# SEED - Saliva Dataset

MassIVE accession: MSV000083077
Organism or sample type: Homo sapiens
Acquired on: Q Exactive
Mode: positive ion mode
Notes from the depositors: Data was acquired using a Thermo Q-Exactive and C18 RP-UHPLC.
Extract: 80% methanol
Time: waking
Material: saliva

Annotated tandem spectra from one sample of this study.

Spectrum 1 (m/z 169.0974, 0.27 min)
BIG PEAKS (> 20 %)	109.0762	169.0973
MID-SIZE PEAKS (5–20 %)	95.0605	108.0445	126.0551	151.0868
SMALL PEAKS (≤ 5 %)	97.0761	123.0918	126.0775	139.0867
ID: The ion is C8H13N2O2+. Confidence 0.99.
Peaks: 95.0605 C5H7N2+ | 97.0761 C5H9N2+ | 108.0445 C6H6NO+ | 109.0762 C6H9N2+ | 123.0918 C7H11N2+ | 126.0551 C6H8NO2+ | 139.0867 C7H11N2O+ | 151.0868 C8H11N2O+ | 169.0973 precursor

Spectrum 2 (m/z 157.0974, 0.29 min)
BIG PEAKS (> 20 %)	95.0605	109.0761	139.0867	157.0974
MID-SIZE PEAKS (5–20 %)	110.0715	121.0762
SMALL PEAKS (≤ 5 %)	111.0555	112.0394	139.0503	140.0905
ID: The ion is C7H13N2O2+. Confidence 0.99.
Peaks: 95.0605 C5H7N2+ | 109.0761 C6H9N2+ | 111.0555 C5H7N2O+ | 121.0762 C7H9N2+ | 139.0867 C7H11N2O+ | 157.0974 precursor

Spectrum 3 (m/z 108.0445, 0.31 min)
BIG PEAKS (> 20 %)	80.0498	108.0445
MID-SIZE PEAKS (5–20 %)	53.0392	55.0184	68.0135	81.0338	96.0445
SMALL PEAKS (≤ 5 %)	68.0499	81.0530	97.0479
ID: The ion is C6H6NO+. Confidence 0.99.
Peaks: 53.0392 C4H5+ | 55.0184 C3H3O+ | 68.0135 C3H2NO+ | 80.0498 C5H6N+ | 81.0338 C5H5O+ | 108.0445 precursor

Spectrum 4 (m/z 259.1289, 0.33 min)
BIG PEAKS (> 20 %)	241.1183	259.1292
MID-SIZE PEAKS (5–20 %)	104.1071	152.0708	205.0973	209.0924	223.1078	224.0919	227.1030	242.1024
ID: Likely formula C11H18N2O5 ([M+H]+, ion C11H19N2O5+). Confidence 0.84.
Peaks: 104.1071 C5H14NO+ | 152.0708 C8H10NO2+ | 205.0973 C11H13N2O2+ | 209.0924 C10H13N2O3+ | 223.1078 C11H15N2O3+ | 224.0919 C11H14NO4+ | 227.1030 C10H15N2O4+ | 241.1183 C11H17N2O4+ | 242.1024 C11H16NO5+ | 259.1292 precursor

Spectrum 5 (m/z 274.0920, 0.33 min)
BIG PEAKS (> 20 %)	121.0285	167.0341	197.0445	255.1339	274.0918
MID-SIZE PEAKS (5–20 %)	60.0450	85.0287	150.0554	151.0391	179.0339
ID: The ion is C11H16NO7+. Likely class: Organooxygen compounds. Confidence 1.00.
Peaks: 60.0450 C2H6NO+ | 85.0287 C4H5O2+ | 121.0285 C7H5O2+ | 150.0554 C8H8NO2+ | 151.0391 C8H7O3+ | 167.0341 C8H7O4+ | 179.0339 C9H7O4+ | 197.0445 C9H9O5+ | 274.0918 precursor

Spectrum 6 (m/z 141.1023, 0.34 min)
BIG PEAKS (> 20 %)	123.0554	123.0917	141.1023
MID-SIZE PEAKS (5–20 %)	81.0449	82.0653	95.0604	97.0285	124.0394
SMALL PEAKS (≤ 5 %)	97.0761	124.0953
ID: Likely formula C7H12N2O ([M+H]+, ion C7H13N2O+). Confidence 0.96.
Peaks: 81.0449 C4H5N2+ | 82.0653 C5H8N+ | 95.0604 C5H7N2+ | 97.0761 C5H9N2+ | 123.0917 C7H11N2+ | 141.1023 precursor

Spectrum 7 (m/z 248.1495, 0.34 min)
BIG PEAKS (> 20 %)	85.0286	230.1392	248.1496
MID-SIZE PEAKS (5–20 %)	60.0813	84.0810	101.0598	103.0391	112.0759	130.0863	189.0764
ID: CAR 4:0;O, C11H21NO5, [M+H]+; acylcarnitine by its class-specific fragments.
Peaks: 60.0813 C3H10N+ | 84.0810 C5H10N+ | 85.0286 C4H5O2+ | 101.0598 C5H9O2+ | 103.0391 C4H7O3+ | 112.0759 C6H10NO+ | 130.0863 C6H12NO2+ | 189.0764 C8H13O5+ | 230.1392 C11H20NO4+ | 248.1496 precursor

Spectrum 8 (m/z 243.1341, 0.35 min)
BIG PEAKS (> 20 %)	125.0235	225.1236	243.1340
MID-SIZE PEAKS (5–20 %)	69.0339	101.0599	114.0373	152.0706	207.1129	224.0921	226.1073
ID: The ion is C11H19N2O4+. Confidence 0.99.
Peaks: 69.0339 C4H5O+ | 101.0599 C5H9O2+ | 125.0235 C6H5O3+ | 152.0706 C8H10NO2+ | 207.1129 C11H15N2O2+ | 225.1236 C11H17N2O3+ | 226.1073 C11H16NO4+ | 243.1340 precursor

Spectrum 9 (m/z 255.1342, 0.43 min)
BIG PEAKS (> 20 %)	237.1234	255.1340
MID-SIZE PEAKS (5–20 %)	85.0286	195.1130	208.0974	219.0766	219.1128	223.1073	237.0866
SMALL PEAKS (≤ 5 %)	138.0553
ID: The ion is C12H19N2O4+. Confidence 0.99.
Peaks: 85.0286 C4H5O2+ | 138.0553 C7H8NO2+ | 195.1130 C10H15N2O2+ | 208.0974 C11H14NO3+ | 219.1128 C12H15N2O2+ | 223.1073 C11H15N2O3+ | 237.1234 C12H17N2O3+ | 255.1340 precursor

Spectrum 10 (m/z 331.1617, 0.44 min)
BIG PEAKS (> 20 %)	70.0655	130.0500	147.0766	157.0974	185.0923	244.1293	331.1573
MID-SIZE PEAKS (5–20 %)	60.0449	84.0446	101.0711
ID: Likely formula C13H22N4O6 ([M+H]+, ion C13H23N4O6+). Likely class: Polypeptides. Confidence 1.00.
Peaks: 60.0449 C2H6NO+ | 70.0655 C4H8N+ | 84.0446 C4H6NO+ | 101.0711 C4H9N2O+ | 130.0500 C5H8NO3+ | 147.0766 C5H11N2O3+ | 157.0974 C7H13N2O2+ | 185.0923 C8H13N2O3+ | 244.1293 C10H18N3O4+
Candidates for C13H22N4O6 [M+H]+, with the chance of each: Ser-Pro-Gln, NC(=O)CCC(NC(=O)C1CCCN1C(=O)C(N)CO)C(=O)O: 0.49 | something else: 0.51

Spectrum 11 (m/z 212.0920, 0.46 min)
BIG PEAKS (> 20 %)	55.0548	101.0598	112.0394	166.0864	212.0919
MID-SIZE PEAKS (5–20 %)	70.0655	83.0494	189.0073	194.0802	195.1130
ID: Likely formula C10H13NO4 ([M+H]+, ion C10H14NO4+). Confidence 0.89.
Peaks: 55.0548 C4H7+ | 70.0655 C4H8N+ | 83.0494 C5H7O+ | 101.0598 C5H9O2+ | 112.0394 C5H6NO2+ | 166.0864 C9H12NO2+ | 212.0919 precursor

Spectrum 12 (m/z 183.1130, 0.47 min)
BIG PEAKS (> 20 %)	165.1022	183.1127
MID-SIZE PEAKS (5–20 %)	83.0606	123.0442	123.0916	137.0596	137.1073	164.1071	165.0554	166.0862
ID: Likely formula C9H14N2O2 ([M+H]+, ion C9H15N2O2+). Confidence 0.73.
Peaks: 83.0606 C4H7N2+ | 123.0442 C7H7O2+ | 123.0916 C7H11N2+ | 137.0596 C8H9O2+ | 137.1073 C8H13N2+ | 165.1022 C9H13N2O+ | 166.0862 C9H12NO2+ | 183.1127 precursor

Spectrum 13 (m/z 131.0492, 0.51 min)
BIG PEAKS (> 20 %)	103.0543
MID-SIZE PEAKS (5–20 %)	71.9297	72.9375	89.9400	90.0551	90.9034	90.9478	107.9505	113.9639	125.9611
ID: The ion is C9H7O+. Confidence 1.00.
Peaks: 103.0543 C8H7+
Candidates for C9H8O2 [M+H-H2O]+, with the chance of each: Cinnamic acid, O=C(O)C=Cc1ccccc1: 0.14 | something else: 0.86

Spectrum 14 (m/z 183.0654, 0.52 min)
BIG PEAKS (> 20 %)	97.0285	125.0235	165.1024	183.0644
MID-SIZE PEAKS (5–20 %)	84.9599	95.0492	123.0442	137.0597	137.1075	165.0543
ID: Likely formula C9H10O4 ([M+H]+, ion C9H11O4+). Confidence 0.96.
Peaks: 95.0492 C6H7O+ | 97.0285 C5H5O2+ | 123.0442 C7H7O2+ | 125.0235 C6H5O3+ | 137.0597 C8H9O2+ | 165.0543 C9H9O3+ | 183.0644 precursor

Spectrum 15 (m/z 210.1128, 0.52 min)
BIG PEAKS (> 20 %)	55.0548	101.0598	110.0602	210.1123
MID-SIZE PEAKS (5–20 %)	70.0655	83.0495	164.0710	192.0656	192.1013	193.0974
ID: The ion is C11H16NO3+. Confidence 0.99.
Peaks: 55.0548 C4H7+ | 70.0655 C4H8N+ | 83.0495 C5H7O+ | 101.0598 C5H9O2+ | 110.0602 C6H8NO+ | 164.0710 C9H10NO2+ | 192.1013 C11H14NO2+ | 210.1123 precursor
Candidates for C11H15NO3 [M+H]+, with the chance of each: 5-(4-methyl-2-oxo-1-pyridinyl)pentanoic acid, Cc1ccn(CCCCC(=O)O)c(=O)c1: 0.06 | 5-(3-methyl-2-oxo-1-pyridinyl)pentanoic acid, Cc1cccn(CCCCC(=O)O)c1=O: 0.04 | something else: 0.90

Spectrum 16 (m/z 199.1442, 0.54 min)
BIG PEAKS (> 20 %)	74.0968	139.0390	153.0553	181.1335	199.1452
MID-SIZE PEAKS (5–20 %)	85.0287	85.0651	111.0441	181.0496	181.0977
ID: The ion is C10H19N2O2+. Confidence 0.98.
Peaks: 74.0968 C4H12N+ | 85.0287 C4H5O2+ | 85.0651 C5H9O+ | 111.0441 C6H7O2+ | 181.1335 C10H17N2O+ | 199.1452 precursor

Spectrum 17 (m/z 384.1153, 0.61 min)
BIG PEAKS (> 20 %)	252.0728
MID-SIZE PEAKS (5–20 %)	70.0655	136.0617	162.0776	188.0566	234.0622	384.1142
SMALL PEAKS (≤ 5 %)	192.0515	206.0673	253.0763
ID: [M+H]+ of S-N6-succinyladenosine (C14H17N5O8); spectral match. O=C(O)CC(Nc1ncnc2c1ncn2C1OC(CO)C(O)C1O)C(=O)O.
Peaks: 136.0617 C5H6N5+ protonated adenine | 162.0776 C7H8N5+ | 206.0673 C8H8N5O2+ | 234.0622 C9H8N5O3+ | 252.0728 C9H10N5O4+ | 384.1142 precursor

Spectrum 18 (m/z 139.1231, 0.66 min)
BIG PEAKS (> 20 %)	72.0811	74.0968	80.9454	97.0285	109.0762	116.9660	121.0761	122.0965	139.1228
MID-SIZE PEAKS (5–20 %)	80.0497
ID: The ion is C8H15N2+. Confidence 0.99.
Peaks: 72.0811 C4H10N+ | 74.0968 C4H12N+ | 80.0497 C5H6N+ | 109.0762 C6H9N2+ | 122.0965 C8H12N+ | 139.1228 precursor

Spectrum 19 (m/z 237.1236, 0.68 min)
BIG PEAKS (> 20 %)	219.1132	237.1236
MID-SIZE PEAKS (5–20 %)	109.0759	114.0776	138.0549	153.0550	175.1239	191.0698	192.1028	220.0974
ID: The ion is C12H17N2O3+. Confidence 0.95.
Peaks: 109.0759 C6H9N2+ | 138.0549 C7H8NO2+ | 153.0550 C8H9O3+ | 175.1239 C11H15N2+ | 191.0698 C11H11O3+ | 192.1028 C11H14NO2+ | 219.1132 C12H15N2O2+ | 220.0974 C12H14NO3+ | 237.1236 precursor

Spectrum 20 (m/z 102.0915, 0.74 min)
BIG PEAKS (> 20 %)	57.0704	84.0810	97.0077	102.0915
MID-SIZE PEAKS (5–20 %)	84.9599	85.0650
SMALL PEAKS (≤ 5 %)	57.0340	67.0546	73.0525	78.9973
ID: The ion is C5H12NO+. Possibly formed in the source. Confidence 1.00.
Peaks: 57.0340 C3H5O+ | 57.0704 C4H9+ | 67.0546 C5H7+ | 84.0810 C5H10N+ | 85.0650 C5H9O+ | 102.0915 precursor

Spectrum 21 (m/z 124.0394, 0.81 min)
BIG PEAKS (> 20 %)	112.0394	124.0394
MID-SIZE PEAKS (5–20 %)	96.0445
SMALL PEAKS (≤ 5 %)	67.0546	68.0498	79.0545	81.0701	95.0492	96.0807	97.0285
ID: The ion is C6H6NO2+. Confidence 0.98.
Peaks: 68.0498 C4H6N+ | 96.0445 C5H6NO+ | 97.0285 C5H5O2+ | 124.0394 precursor
Candidates for C6H5NO2 [M+H]+, with the chance of each: 5-hydroxypyridine-2-carbaldehyde, O=Cc1ccc(O)cn1: 0.10 | 3-hydroxypyridine-2-carbaldehyde, O=Cc1ncccc1O: 0.04 | 4-oxo-1H-pyridine-2-carbaldehyde, O=Cc1cc(=O)cc[nH]1: 0.04 | [1,3]dioxolo[4,5-b]pyridine, c1cnc2c(c1)OCO2: 0.04 | something else: 0.78

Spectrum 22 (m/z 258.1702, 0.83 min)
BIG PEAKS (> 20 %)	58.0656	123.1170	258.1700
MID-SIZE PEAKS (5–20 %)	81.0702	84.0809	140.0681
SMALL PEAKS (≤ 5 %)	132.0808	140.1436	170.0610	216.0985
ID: Likely formula C13H23NO4 ([M+H]+, ion C13H24NO4+). Confidence 0.98.
Peaks: 58.0656 C3H8N+ | 81.0702 C6H9+ | 84.0809 C5H10N+ | 123.1170 C9H15+ | 132.0808 C9H10N+ | 140.1436 C9H18N+ | 258.1700 precursor
Candidates for C13H23NO4 [M+H]+, with the chance of each: 4-oxo-4-(2,2,6,6-tetramethylpiperidin-4-yl)oxybutanoic acid, CC1(C)CC(OC(=O)CCC(=O)O)CC(C)(C)N1: 0.39 | COC(=O)CC(=O)OC1CC(C)(C)NC(C)(C)C1: 0.07 | something else: 0.54

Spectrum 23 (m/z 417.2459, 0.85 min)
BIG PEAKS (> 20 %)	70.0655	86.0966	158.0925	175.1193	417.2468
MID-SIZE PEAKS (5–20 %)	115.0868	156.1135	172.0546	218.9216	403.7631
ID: Likely formula C17H32N6O6 ([M+H]+, ion C17H33N6O6+). Confidence 0.94.
Peaks: 70.0655 C4H8N+ | 86.0966 C5H12N+ | 115.0868 C5H11N2O+ | 156.1135 C7H14N3O+ | 158.0925 C6H12N3O2+ | 175.1193 C6H15N4O2+ | 417.2468 precursor

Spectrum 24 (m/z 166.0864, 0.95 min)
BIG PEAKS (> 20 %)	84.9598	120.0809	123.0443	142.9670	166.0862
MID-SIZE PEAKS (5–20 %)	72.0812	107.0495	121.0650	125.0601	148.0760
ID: Likely formula C9H11NO2 ([M+H]+, ion C9H12NO2+). Confidence 1.00.
Peaks: 107.0495 C7H7O+ | 120.0809 C8H10N+ | 121.0650 C8H9O+ | 123.0443 C7H7O2+ | 125.0601 C7H9O2+ | 148.0760 C9H10NO+ | 166.0862 precursor
Candidates for C9H11NO2 [M+H]+, with the chance of each: Phenylalanine, NC(Cc1ccccc1)C(=O)O: 0.46 | something else: 0.54

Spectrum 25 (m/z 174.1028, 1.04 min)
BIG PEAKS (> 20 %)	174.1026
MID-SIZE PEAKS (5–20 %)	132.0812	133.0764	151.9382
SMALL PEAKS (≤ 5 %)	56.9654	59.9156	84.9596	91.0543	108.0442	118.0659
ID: The ion is C10H12N3+. Confidence 0.99.
Peaks: 91.0543 C7H7+ | 118.0659 C8H8N+ | 132.0812 C9H10N+ | 133.0764 C8H9N2+ | 174.1026 precursor

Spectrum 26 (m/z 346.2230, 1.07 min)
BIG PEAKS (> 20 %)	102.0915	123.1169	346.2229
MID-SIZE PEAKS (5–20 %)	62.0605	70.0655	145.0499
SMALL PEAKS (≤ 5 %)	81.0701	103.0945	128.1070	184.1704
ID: Likely formula C17H31NO6 ([M+H]+, ion C17H32NO6+). Confidence 0.99.
Peaks: 62.0605 C2H8NO+ | 70.0655 C4H8N+ | 81.0701 C6H9+ | 102.0915 C5H12NO+ | 123.1169 C9H15+ | 145.0499 C6H9O4+ | 346.2229 precursor
Candidates for C17H31NO6 [M+H]+, with the chance of each: CC1(C)CC(OC(=O)CCC(=O)OCCO)CC(C)(C)N1CCO (in silico): 0.16 | CC1(C)CC(OCCOC(=O)CCC(=O)O)CC(C)(C)N1CCO (in silico): 0.05 | something else: 0.79

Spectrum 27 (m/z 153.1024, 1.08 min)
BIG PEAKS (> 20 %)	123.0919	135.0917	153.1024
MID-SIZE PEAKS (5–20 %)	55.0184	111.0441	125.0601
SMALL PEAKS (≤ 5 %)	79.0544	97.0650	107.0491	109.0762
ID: The ion is C8H13N2O+. Confidence 0.98.
Peaks: 55.0184 C3H3O+ | 79.0544 C6H7+ | 123.0919 C7H11N2+ | 135.0917 C8H11N2+ | 153.1024 precursor
Candidates for C8H12N2O [M+H]+, with the chance of each: 2-(3,6-dimethylpyrazin-2-yl)ethanol, Cc1cnc(C)c(CCO)n1: 0.12 | Cc1cnc(CCO)c(C)n1 (in silico): 0.04 | something else: 0.84

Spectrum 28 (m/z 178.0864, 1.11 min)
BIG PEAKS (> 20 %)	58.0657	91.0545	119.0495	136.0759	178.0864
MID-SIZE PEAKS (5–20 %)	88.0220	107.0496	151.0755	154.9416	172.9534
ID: The ion is C10H12NO2+. Confidence 1.00.
Peaks: 58.0657 C3H8N+ | 91.0545 C7H7+ | 107.0496 C7H7O+ | 119.0495 C8H7O+ | 136.0759 C8H10NO+ | 151.0755 C9H11O2+ | 178.0864 precursor

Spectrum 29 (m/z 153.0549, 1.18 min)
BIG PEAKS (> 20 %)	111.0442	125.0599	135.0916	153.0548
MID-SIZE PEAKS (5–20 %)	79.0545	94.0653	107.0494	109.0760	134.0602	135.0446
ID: The ion is C8H9O3+. Confidence 0.99.
Peaks: 79.0545 C6H7+ | 107.0494 C7H7O+ | 111.0442 C6H7O2+ | 125.0599 C7H9O2+ | 135.0446 C8H7O2+ | 153.0548 precursor

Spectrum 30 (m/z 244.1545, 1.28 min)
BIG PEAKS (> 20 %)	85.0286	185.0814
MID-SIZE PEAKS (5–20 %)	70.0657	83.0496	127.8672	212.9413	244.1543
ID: The ion is C12H22NO4+. Confidence 1.00.
Peaks: 70.0657 C4H8N+ | 83.0496 C5H7O+ | 85.0286 C4H5O2+ | 185.0814 C9H13O4+ | 244.1543 precursor

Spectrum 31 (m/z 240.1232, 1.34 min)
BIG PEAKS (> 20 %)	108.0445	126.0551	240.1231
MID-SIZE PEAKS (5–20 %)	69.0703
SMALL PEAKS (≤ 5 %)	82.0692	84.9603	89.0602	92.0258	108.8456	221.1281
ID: The ion is C12H18NO4+. Confidence 1.00.
Peaks: 69.0703 C5H9+ | 89.0602 C4H9O2+ | 108.0445 C6H6NO+ | 126.0551 C6H8NO2+ | 240.1231 precursor

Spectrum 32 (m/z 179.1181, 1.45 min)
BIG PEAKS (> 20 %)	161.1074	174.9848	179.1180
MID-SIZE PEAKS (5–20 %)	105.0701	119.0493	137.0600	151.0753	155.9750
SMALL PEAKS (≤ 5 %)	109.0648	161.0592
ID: The ion is C10H15N2O+. Confidence 1.00.
Peaks: 105.0701 C8H9+ | 109.0648 C7H9O+ | 119.0493 C8H7O+ | 161.1074 C10H13N2+ | 179.1180 precursor

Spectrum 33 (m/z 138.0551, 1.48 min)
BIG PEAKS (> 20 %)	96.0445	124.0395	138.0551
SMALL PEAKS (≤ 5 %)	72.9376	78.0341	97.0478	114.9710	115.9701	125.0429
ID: The ion is C7H8NO2+. Likely class: Pyridines and derivatives. Confidence 1.00.
Peaks: 96.0445 C5H6NO+ | 124.0395 C6H6NO2+ | 138.0551 precursor

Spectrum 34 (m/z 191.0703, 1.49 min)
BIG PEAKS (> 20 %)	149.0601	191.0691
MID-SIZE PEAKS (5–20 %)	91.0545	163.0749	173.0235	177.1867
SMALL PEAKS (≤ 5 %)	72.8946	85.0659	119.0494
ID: The ion is C11H11O3+. Confidence 0.91.
Peaks: 91.0545 C7H7+ | 119.0494 C8H7O+ | 149.0601 C9H9O2+ | 163.0749 C10H11O2+ | 191.0691 precursor

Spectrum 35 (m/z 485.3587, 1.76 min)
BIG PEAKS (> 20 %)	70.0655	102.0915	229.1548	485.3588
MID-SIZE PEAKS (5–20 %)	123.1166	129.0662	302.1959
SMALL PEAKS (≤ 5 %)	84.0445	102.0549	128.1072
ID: Likely formula C26H48N2O6 ([M+H]+, ion C26H49N2O6+). Confidence 0.97.
Peaks: 70.0655 C4H8N+ | 102.0915 C5H12NO+ | 123.1166 C9H15+ | 128.1072 C7H14NO+ | 129.0662 C5H9N2O2+ | 229.1548 C11H21N2O3+ | 302.1959 C15H28NO5+ | 485.3588 precursor
Candidates for C26H48N2O6 [M+H]+, with the chance of each: CC1(C)CC(OC(=O)CCC(=O)OC2CC(C)(C)N(CCO)C(C)(C)C2)CC(C)(C)N1CCO: 0.45 | CC(O)N1C(C)(C)CC(OC(=O)CCC(=O)OC2CC(C)(C)N(C(C)O)C(C)(C)C2)CC1(C)C: 0.16 | CCON1C(C)(C)CC(OC(=O)CCC(=O)OC2CC(C)(C)N(OCC)C(C)(C)C2)CC1(C)C: 0.13 | CC1(C)CC(C(CC(=O)O)(C(=O)O)C2CC(C)(C)N(CCO)C(C)(C)C2)CC(C)(C)N1CCO: 0.04 | something else: 0.22

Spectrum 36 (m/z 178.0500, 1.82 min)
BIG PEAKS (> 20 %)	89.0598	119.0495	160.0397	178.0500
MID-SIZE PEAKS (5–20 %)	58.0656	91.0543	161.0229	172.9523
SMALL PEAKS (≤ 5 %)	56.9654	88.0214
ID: The ion is C9H8NO3+. Confidence 1.00.
Peaks: 91.0543 C7H7+ | 119.0495 C8H7O+ | 160.0397 C9H6NO2+ | 161.0229 C9H5O3+ | 178.0500 precursor

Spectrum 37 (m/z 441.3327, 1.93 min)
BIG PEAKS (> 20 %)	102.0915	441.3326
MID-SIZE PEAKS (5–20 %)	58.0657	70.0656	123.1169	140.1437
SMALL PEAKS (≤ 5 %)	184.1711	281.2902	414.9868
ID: Likely formula C24H44N2O5 ([M+H]+, ion C24H45N2O5+). Confidence 0.91.
Peaks: 58.0657 C3H8N+ | 70.0656 C4H8N+ | 102.0915 C5H12NO+ | 123.1169 C9H15+ | 140.1437 C9H18N+ | 441.3326 precursor

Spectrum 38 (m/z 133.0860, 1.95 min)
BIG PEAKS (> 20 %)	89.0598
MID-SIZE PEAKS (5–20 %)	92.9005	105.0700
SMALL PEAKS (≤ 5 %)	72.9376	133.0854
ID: Likely formula C6H12O3 ([M+H]+, ion C6H13O3+). Confidence 0.90.
Peaks: 89.0598 C4H9O2+ | 133.0854 precursor
Candidates for C6H12O3 [M+H]+, with the chance of each: Paraldehyde, CC1OC(C)OC(C)O1: 0.17 | 9-Crown-3, C1COCCOCCO1: 0.17 | something else: 0.66
